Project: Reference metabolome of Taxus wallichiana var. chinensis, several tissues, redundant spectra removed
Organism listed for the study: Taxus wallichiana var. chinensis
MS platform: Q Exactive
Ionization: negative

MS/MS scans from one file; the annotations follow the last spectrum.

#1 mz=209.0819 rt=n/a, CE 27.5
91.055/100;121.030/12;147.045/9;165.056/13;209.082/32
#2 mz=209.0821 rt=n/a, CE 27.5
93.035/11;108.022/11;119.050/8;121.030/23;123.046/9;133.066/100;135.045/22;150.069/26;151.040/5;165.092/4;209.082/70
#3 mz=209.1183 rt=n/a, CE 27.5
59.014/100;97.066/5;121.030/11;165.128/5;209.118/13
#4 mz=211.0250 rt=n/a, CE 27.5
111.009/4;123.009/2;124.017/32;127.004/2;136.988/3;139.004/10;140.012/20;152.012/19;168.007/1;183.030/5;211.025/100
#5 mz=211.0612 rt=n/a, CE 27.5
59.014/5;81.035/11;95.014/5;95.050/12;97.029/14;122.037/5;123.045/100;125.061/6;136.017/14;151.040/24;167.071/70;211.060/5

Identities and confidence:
1 (209.0819): Ion C11H13O4-, likely [M-H]- of C11H14O4; structure open.
Peak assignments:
91.055 C7H7- loss of C4H6O4
121.030 C7H5O2- loss of C4H8O2
147.045 C9H7O2- loss of C2H6O2
165.056 C9H9O3- loss of C2H4O
209.082 C11H13O4- (precursor)
2 (209.0821): Ion formula C11H13O4-; adduct and structure open. Likely class: Phenylpropanoic acids.
Peak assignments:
93.035 C6H5O- loss of C5H8O3
108.022 C6H4O2-•
119.050 C8H7O- loss of C3H6O3
121.030 C7H5O2- loss of C4H8O2
123.046 C7H7O2- loss of C4H6O2
133.066 C9H9O- loss of C2H4O3
135.045 C8H7O2- loss of C3H6O2
150.069 C9H10O2-•
151.040 C8H7O3- loss of C3H6O
165.092 C10H13O2- loss of CO2
209.082 C11H13O4- (precursor)
3 (209.1183): [M-H]- of Jasmonic acid (C12H18O3); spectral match. CCC=CCC1C(=O)CCC1CC(=O)O. (Fatty Acyls).
Peak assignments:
59.014 C2H3O2- acetate or sugar cross-ring ion
97.066 C6H9O- loss of C6H8O2
165.128 C11H17O- loss of CO2
209.118 C12H17O3- (precursor)
4 (211.0250): Ion C9H7O6-, likely [M-H]- of C9H8O6; structure open.
Ranked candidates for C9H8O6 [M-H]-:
COC(=O)C(=O)c1cc(O)c(O)c(O)c1 (in silico) 0.20
2-hydroxyethenyl 3,4,5-trihydroxybenzoate, O=C(OC=CO)c1cc(O)c(O)c(O)c1 0.03
something else 0.77
Peak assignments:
111.009 C5H3O3- loss of C4H4O3
124.017 C6H4O3-•
127.004 C5H3O4- loss of C4H4O2
140.012 C6H4O4-•
152.012 C7H4O4-•
183.030 C8H7O5- loss of CO
211.025 C9H7O6- (precursor)
5 (211.0612): Ion formula C10H11O5-; adduct and structure open.
Peak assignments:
59.014 C2H3O2- loss of C8H8O3
81.035 C5H5O- loss of C5H6O4
95.014 C5H3O2- loss of C5H8O3
95.050 C6H7O- loss of C4H4O4
97.029 C5H5O2- loss of C5H6O3
123.045 C7H7O2- loss of C3H4O3
125.061 C7H9O2- loss of C3H2O3
136.017 C7H4O3-•
151.040 C8H7O3- loss of C2H4O2
167.071 C9H11O3- loss of CO2
211.060 C10H11O5- (precursor)
